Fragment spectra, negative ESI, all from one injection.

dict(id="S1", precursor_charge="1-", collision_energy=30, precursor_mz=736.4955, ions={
    140.0127: (94, "C2H7NO4P-"),
    253.2175: (576, "C16H29O2-"),
    259.2428: (70, "C19H31-"),
    303.2331: (1000, "C20H31O2-")
})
[M-H]- of PE 16:1_20:4, C41H72NO8P (rule-based lipid annotation). Observed at 1094 s.

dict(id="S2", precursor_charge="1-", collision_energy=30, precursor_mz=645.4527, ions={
    61.0059: 109,
    64.9551: 86,
    78.9593: (592, "O3P-"),
    107.9279: 87,
    152.9967: (872, "C3H6O5P-"),
    178.1487: 119,
    185.8384: 93,
    227.2021: (837, "C14H27O2-"),
    281.2491: (1000, "C18H33O2-"),
    378.2053: 85,
    457.0774: 113,
    463.2103: 95,
    533.1763: 97,
    605.3649: 88
})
Lipid: PA 14:0_18:1 (C35H67O8P, [M-H]-). Observed at 1094 s.

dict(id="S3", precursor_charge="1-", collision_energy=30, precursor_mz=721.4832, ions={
    66.8897: 55,
    78.9594: (456, "O3P-"),
    138.0558: 60,
    152.9967: (1000, "C3H6O5P-"),
    168.8520: 63,
    217.2607: 60,
    255.2330: (446, "C16H31O2-"),
    256.2360: 70,
    281.2488: (944, "C18H33O2-"),
    286.9643: 56,
    303.2336: (516, "C20H31O2-"),
    304.2375: 77,
    329.2492: (357, "C22H33O2-"),
    460.9525: 58
})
phosphatidic acid; PA 38:5; C41H71O8P; [M-H]-. Observed at 1094 s.

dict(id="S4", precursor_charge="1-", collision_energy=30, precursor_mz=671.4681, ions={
    78.9593: (307, "O3P-"),
    152.9967: (646, "C3H6O5P-"),
    253.2174: (544, "C16H29O2-"),
    281.2486: (1000, "C18H33O2-"),
    417.2418: (70, "C21H38O6P-")
})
Lipid: PA 16:1_18:1 (C37H69O8P, [M-H]-). Observed at 1098 s.

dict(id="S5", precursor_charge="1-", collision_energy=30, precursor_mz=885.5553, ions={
    78.9594: (207, "O3P-"),
    152.9967: (334, "C3H6O5P-"),
    223.0017: (188, "C6H8O7P-"),
    241.0121: (808, "C6H10O8P-"),
    259.0217: (88, "C6H12O9P-"),
    281.2486: (1000, "C18H33O2-"),
    297.0390: (111, "C9H14O9P-"),
    305.2487: (930, "C20H33O2-"),
    417.2415: (238, "C21H38O6P-"),
    579.2950: (204, "C27H48O11P-"),
    885.5537: (187, "C47H82O13P- precursor")
})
C47H82O13P-; most likely C47H83O13P as [M-H]-. No structure assigned. Likely class: Glycerophospholipids. Confidence 1.00. Observed at 1100 s.

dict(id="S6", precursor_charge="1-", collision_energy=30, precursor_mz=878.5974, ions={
    168.0438: (81, "C4H11NO4P-"),
    224.0697: (54, "C7H15NO5P-"),
    281.2486: (856, "C18H33O2-"),
    285.2583: (67, "C21H33-"),
    303.2331: (61, "C20H31O2-"),
    307.2647: (72, "C20H35O2-"),
    329.2488: (1000, "C22H33O2-"),
    330.2522: 56,
    506.3252: (46, "C25H49NO7P-")
})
C49H85NO10P-; most likely C48H84NO8P as [M+HCOO]-. No structure assigned. Likely class: Glycerophospholipids. Confidence 0.97. Observed at 1106 s.

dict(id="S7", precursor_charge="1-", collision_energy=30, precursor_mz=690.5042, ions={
    168.0438: (55, "C4H11NO4P-"),
    227.2021: (1000, "C14H27O2-"),
    255.2330: (933, "C16H31O2-")
})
C37H73NO8P-; most likely C37H74NO8P as [M-H]-. No structure assigned. Likely class: Glycerophospholipids. Confidence 0.98. Observed at 1109 s.

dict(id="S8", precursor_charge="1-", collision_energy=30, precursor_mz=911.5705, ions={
    78.9594: (194, "O3P-"),
    96.9706: (56, "H2O4P-"),
    152.9967: (305, "C3H6O5P-"),
    223.0019: (157, "C6H8O7P-"),
    241.0122: (744, "C6H10O8P-"),
    259.0218: (64, "C6H12O9P-"),
    281.2487: (1000, "C18H33O2-"),
    297.0381: (127, "C9H14O9P-"),
    331.2645: (852, "C22H35O2-"),
    332.2682: 58,
    417.2416: (186, "C21H38O6P-"),
    467.2568: (46, "C25H40O6P-"),
    579.2947: (177, "C27H48O11P-"),
    911.5707: (145, "C49H84O13P- precursor")
})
Fragments are those of a phosphatidylinositol. Mass fits PI 18:1_22:4, C49H85O13P, as [M-H]-. Chain lengths come from the fragments; sn-positions and double-bond positions are open. Observed at 1112 s.

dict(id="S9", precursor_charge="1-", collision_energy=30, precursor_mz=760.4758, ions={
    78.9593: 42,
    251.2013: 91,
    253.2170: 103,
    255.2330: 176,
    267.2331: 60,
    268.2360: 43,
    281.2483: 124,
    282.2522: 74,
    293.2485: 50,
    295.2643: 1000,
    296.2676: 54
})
Unknown. Observed at 1112 s.

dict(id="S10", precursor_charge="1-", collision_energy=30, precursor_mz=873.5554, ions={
    78.9594: (161, "O3P-"),
    152.9965: (521, "C3H6O5P-"),
    223.0016: (188, "C6H8O7P-"),
    227.7762: 92,
    241.0123: (1000, "C6H10O8P-"),
    267.2328: (125, "C17H31O2-"),
    279.2325: (506, "C18H31O2-"),
    281.2483: (380, "C18H33O2-"),
    293.2485: (475, "C19H33O2-"),
    295.2652: (682, "C19H35O2-"),
    307.2659: 98,
    593.3098: (123, "C28H50O11P-"),
    601.0601: 92,
    873.5530: (110, "C46H82O13P- precursor")
})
C46H82O13P-; most likely C46H83O13P as [M-H]-. No structure assigned. Likely class: Glycerophospholipids. Confidence 0.94. Observed at 1113 s.

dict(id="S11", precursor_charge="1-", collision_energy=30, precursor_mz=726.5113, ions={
    140.0126: (61, "C2H7NO4P-"),
    253.2173: (161, "C16H29O2-"),
    265.2168: (73, "C17H29O2-"),
    267.2329: (697, "C17H31O2-"),
    279.2328: (1000, "C18H31O2-"),
    281.2488: (175, "C18H33O2-"),
    293.2484: (126, "C19H33O2-"),
    532.8890: 40
})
Lipid: PE 17:1_18:2 (C40H74NO8P, [M-H]-). Chain lengths come from the fragments; sn-positions and double-bond positions are open. Observed at 1113 s.

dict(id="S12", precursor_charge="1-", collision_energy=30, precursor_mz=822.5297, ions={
    57.0472: 54,
    60.0499: 54,
    68.9825: 52,
    78.9593: (141, "O3P-"),
    94.0938: 64,
    106.0000: 57,
    109.9065: 57,
    152.9967: (520, "C3H6O5P-"),
    253.2177: (67, "C16H29O2-"),
    255.2331: (94, "C16H31O2-"),
    256.7867: 54,
    269.2483: (1000, "C17H33O2-"),
    329.2489: (295, "C22H33O2-"),
    533.8732: 56
})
C45H77NO10P-; most likely C45H78NO10P as [M-H]-. No structure assigned. Likely class: Glycerophospholipids. Confidence 1.00. Observed at 1115 s.

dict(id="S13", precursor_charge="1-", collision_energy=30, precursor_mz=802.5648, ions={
    168.0439: (54, "C4H11NO4P-"),
    253.2174: (814, "C16H29O2-"),
    255.2331: (85, "C16H31O2-"),
    279.2329: (64, "C18H31O2-"),
    281.2486: (1000, "C18H33O2-")
})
C43H81NO10P-; most likely C42H80NO8P as [M+HCOO]-. No structure assigned. Likely class: Glycerophospholipids. Confidence 0.96. Observed at 1116 s.

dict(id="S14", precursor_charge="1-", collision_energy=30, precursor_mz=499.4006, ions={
    227.2021: (1000, "C14H27O2-")
})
The ion is C29H55O6-. Likely class: Fatty Acyls. Confidence 0.94. Observed at 1116 s.

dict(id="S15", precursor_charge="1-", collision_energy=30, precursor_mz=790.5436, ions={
    78.9594: (40, "O3P-"),
    140.0129: (64, "C2H7NO4P-"),
    196.0387: (118, "C5H11NO5P-"),
    253.2171: (56, "C16H29O2-"),
    279.2328: (175, "C18H31O2-"),
    281.2487: (1000, "C18H33O2-"),
    329.2490: (767, "C22H33O2-"),
    331.2634: (199, "C22H35O2-")
})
[M-H]- of PE 18:1_22:5, C45H78NO8P (rule-based lipid annotation). Observed at 1117 s.

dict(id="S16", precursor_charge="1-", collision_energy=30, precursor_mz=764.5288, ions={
    140.0128: (92, "C2H7NO4P-"),
    196.0386: (72, "C5H11NO5P-"),
    259.2430: (102, "C19H31-"),
    281.2487: (776, "C18H33O2-"),
    303.2331: (1000, "C20H31O2-")
})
C43H75NO8P-; most likely C43H76NO8P as [M-H]-. No structure assigned. Likely class: Glycerophospholipids. Confidence 1.00. Observed at 1119 s.

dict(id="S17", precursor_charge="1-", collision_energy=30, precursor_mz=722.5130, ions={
    203.1810: (87, "C15H23-"),
    227.2022: (220, "C14H27O2-"),
    257.2276: (324, "C19H29-"),
    301.2175: (1000, "C20H29O2-"),
    420.2885: (121, "C21H43NO5P-"),
    438.2994: (323, "C21H45NO6P-")
})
C41H73NO7P-; most likely C41H74NO7P as [M-H]-. No structure assigned. Likely class: Glycerophospholipids. Confidence 0.99. Observed at 1120 s.

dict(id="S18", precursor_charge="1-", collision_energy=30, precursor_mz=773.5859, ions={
    78.9594: (309, "O3P-"),
    168.0439: (1000, "C4H11NO4P-"),
    267.2327: (57, "C17H31O2-"),
    713.5635: (791, "C40H78N2O6P- (loss of C2H4O2)"),
    714.5651: 53
})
Level 3: SM 36:2;O2 | C41H81N2O6P | [M+HCOO]-. Sum composition; the individual chains are not resolved. Observed at 1120 s.

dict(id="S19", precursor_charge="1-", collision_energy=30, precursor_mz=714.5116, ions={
    140.0128: (50, "C2H7NO4P-"),
    253.2174: (1000, "C16H29O2-"),
    281.2486: (580, "C18H33O2-")
})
Head-group and chain ions give phosphatidylethanolamine: PE 16:1_18:1, C39H74NO8P, [M-H]-. Observed at 1125 s.

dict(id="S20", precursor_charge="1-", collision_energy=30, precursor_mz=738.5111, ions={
    140.0128: (88, "C2H7NO4P-"),
    196.0385: (60, "C5H11NO5P-"),
    255.2330: (681, "C16H31O2-"),
    259.2430: (107, "C19H31-"),
    303.2331: (1000, "C20H31O2-"),
    452.2784: (42, "C21H43NO7P-")
})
Lipid: PE 16:0_20:4 (C41H74NO8P, [M-H]-). Chain lengths come from the fragments; sn-positions and double-bond positions are open. Observed at 1127 s.

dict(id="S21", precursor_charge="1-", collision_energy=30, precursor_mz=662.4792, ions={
    227.2021: (1000, "C14H27O2-"),
    255.2331: (394, "C16H31O2-")
})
phosphatidylethanolamine; PE 14:0_16:0; C35H70NO8P; [M-H]-. Observed at 1131 s.

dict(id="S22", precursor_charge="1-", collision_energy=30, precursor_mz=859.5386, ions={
    78.9594: (184, "O3P-"),
    152.9965: (388, "C3H6O5P-"),
    198.9983: 51,
    223.0013: (197, "C6H8O7P-"),
    227.9701: 70,
    241.0122: (940, "C6H10O8P-"),
    255.2330: (890, "C16H31O2-"),
    277.2172: (241, "C18H29O2-"),
    297.0380: (73, "C9H14O9P-"),
    305.2487: (1000, "C20H33O2-"),
    391.2252: (181, "C19H36O6P-"),
    553.2772: (66, "C25H46O11P-"),
    652.7092: 55,
    859.5367: (100, "C45H80O13P- precursor")
})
PI 16:0_20:3, C45H81O13P, [M-H]-; phosphatidylinositol by its class-specific fragments. Observed at 1131 s.

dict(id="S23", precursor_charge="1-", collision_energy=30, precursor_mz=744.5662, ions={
    58.0058: 69,
    59.0136: (448, "C2H3O2-"),
    71.0139: (661, "C3H3O2-"),
    72.9932: (74, "C2HO3-"),
    85.0300: (89, "C4H5O2-"),
    89.0251: (1000, "C3H5O3-"),
    101.0254: (886, "C4H5O3-"),
    113.0255: (408, "C5H5O3-"),
    119.0359: (449, "C4H7O4-"),
    237.2224: (94, "C16H29O-"),
    255.2332: (203, "C16H31O2-"),
    267.2329: (305, "C17H31O2-"),
    280.2645: (178, "C18H34NO-"),
    536.5045: (760, "C34H66NO3-")
})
C41H78NO10-; most likely C40H77NO8 as [M+HCOO]-. No structure assigned. Confidence 0.95. Observed at 1134 s.

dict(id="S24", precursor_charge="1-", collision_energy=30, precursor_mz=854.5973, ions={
    168.0438: (78, "C4H11NO4P-"),
    224.0697: (48, "C7H15NO5P-"),
    253.2176: (56, "C16H29O2-"),
    279.2330: (400, "C18H31O2-"),
    281.2486: (928, "C18H33O2-"),
    305.2487: (1000, "C20H33O2-"),
    306.2520: 45,
    307.2645: (153, "C20H35O2-")
})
C47H85NO10P-; most likely C46H84NO8P as [M+HCOO]-. No structure assigned. Likely class: Glycerophospholipids. Confidence 0.97. Observed at 1136 s.

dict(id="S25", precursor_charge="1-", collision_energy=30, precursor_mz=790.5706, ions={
    168.0439: 50,
    241.2177: (152, "C15H29O2-"),
    253.2174: (1000, "C16H29O2-"),
    255.2326: (79, "C16H31O2-"),
    267.2329: (100, "C17H31O2-"),
    269.2485: (467, "C17H33O2-"),
    281.2486: (354, "C18H33O2-"),
    303.2334: (154, "C20H31O2-"),
    307.2643: (100, "C20H35O2-"),
    329.2487: (178, "C22H33O2-")
})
The ion is C42H80NO12-. Another ion of the same compound would help confirm this. Confidence 0.90. Observed at 1138 s.

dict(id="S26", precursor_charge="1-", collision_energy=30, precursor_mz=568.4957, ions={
    69.0940: 79,
    219.1400: (87, "C14H19O2-"),
    223.2071: (188, "C15H27O-"),
    237.2224: (93, "C16H29O-"),
    249.2228: (506, "C17H29O-"),
    249.8419: 80,
    254.2493: (324, "C16H32NO-"),
    266.2493: (110, "C17H32NO-"),
    280.2649: (1000, "C18H34NO-"),
    287.1105: 94,
    296.2592: (141, "C18H34NO2-"),
    350.7751: 81,
    492.4788: (155, "C32H62NO2- (loss of C2H4O3)"),
    522.4897: (976, "C33H64NO3- (loss of CH2O2)")
})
The ion is C34H66NO5-. Confidence 1.00. Observed at 1139 s.

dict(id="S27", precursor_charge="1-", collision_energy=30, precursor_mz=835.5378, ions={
    78.9593: (185, "O3P-"),
    96.9706: (48, "H2O4P-"),
    152.9967: (358, "C3H6O5P-"),
    223.0016: (231, "C6H8O7P-"),
    241.0122: (768, "C6H10O8P-"),
    255.2331: (892, "C16H31O2-"),
    259.0221: (73, "C6H12O9P-"),
    281.2486: (1000, "C18H33O2-"),
    283.2643: (66, "C18H35O2-"),
    297.0383: (116, "C9H14O9P-"),
    303.2333: (76, "C20H31O2-"),
    417.2413: (253, "C21H38O6P-"),
    579.2950: (162, "C27H48O11P-"),
    835.5374: (201, "C43H80O13P- precursor")
})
PI 16:0_18:1, C43H81O13P, [M-H]-; phosphatidylinositol by its class-specific fragments. Double-bond positions are not determined. Observed at 1142 s.

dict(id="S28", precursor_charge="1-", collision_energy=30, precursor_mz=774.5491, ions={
    59.0136: (140, "C2H3O2-"),
    78.9594: (69, "O3P-"),
    140.0127: (68, "C2H7NO4P-"),
    177.1654: (52, "C13H21-"),
    229.1965: (161, "C17H25-"),
    281.2489: (116, "C18H33O2-"),
    282.2524: 100,
    283.2430: (795, "C21H31-"),
    327.2332: (1000, "C22H31O2-"),
    328.2368: 52,
    403.2618: (66, "C21H40O5P-"),
    446.3043: (267, "C23H45NO5P-"),
    464.3148: (733, "C23H47NO6P-")
})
C45H77NO7P-; most likely C45H78NO7P as [M-H]-. No structure assigned. Likely class: Glycerophospholipids. Confidence 0.96. Observed at 1147 s.

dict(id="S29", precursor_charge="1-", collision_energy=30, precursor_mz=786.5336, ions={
    78.9593: (238, "O3P-"),
    152.9967: (394, "C3H6O5P-"),
    253.2174: (313, "C16H29O2-"),
    277.2175: (117, "C18H29O2-"),
    281.2486: (1000, "C18H33O2-"),
    309.2799: (46, "C20H37O2-"),
    417.2414: (126, "C21H38O6P-"),
    435.2516: (81, "C21H40O7P-")
})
The ion is C42H77NO10P-. Likely class: Glycerophospholipids. Confidence 1.00. Observed at 1147 s.

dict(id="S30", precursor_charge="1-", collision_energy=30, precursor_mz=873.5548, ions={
    78.9594: (310, "O3P-"),
    152.9967: (490, "C3H6O5P-"),
    223.0016: (309, "C6H8O7P-"),
    228.0633: 98,
    241.0122: (1000, "C6H10O8P-"),
    255.2330: (428, "C16H31O2-"),
    269.2481: (672, "C17H33O2-"),
    281.2487: (139, "C18H33O2-"),
    305.2488: (698, "C20H33O2-"),
    319.2637: (548, "C21H35O2-"),
    391.2268: 132,
    405.2406: (117, "C20H38O6P-"),
    567.2951: (167, "C26H48O11P-"),
    873.5529: (338, "C46H82O13P- precursor")
})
Level 3: PI 37:3 | C46H83O13P | [M-H]-. Observed at 1147 s.

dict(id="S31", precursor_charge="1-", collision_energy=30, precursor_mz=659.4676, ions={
    78.9594: (530, "O3P-"),
    96.9706: (81, "H2O4P-"),
    101.1187: 54,
    152.9966: (996, "C3H6O5P-"),
    241.1484: 51,
    241.2176: (489, "C15H29O2-"),
    255.2330: (1000, "C16H31O2-"),
    267.2329: (799, "C17H31O2-"),
    281.2481: (381, "C18H33O2-"),
    317.0374: 61,
    338.0881: 63,
    360.6769: 52,
    445.6959: 52,
    501.8217: 65
})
Level 3: PA 33:1 | C36H69O8P | [M-H]-. Observed at 1151 s.

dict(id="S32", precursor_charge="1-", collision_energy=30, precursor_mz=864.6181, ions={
    285.2588: (81, "C21H33-"),
    329.2489: (1000, "C22H33O2-"),
    330.2522: 42,
    474.3357: (45, "C25H49NO5P-"),
    492.3462: (147, "C25H51NO6P-")
})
C49H87NO9P-; most likely C48H86NO7P as [M+HCOO]-. No structure assigned. Likely class: Glycerophospholipids. Confidence 0.92. Observed at 1155 s.

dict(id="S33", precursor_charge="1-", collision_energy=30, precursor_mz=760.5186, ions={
    78.9594: (275, "O3P-"),
    96.9706: (44, "H2O4P-"),
    152.9967: (568, "C3H6O5P-"),
    253.2174: (1000, "C16H29O2-"),
    255.2331: (976, "C16H31O2-"),
    281.2486: (683, "C18H33O2-"),
    391.2257: (157, "C19H36O6P-"),
    409.2362: (81, "C19H38O7P-"),
    417.2417: (109, "C21H38O6P-"),
    435.2522: (41, "C21H40O7P-"),
    464.3148: (72, "C23H47NO6P-")
})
The ion is C40H75NO10P-. Confidence 0.96. Observed at 1155 s.

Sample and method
Sample origin: Homo sapiens
Mass spectrometer: Thermo Q Exactive Orbitrap
Strain: MiaPaCa-2
Extract: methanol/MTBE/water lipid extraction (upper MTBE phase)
Material: pancreatic cancer cells
This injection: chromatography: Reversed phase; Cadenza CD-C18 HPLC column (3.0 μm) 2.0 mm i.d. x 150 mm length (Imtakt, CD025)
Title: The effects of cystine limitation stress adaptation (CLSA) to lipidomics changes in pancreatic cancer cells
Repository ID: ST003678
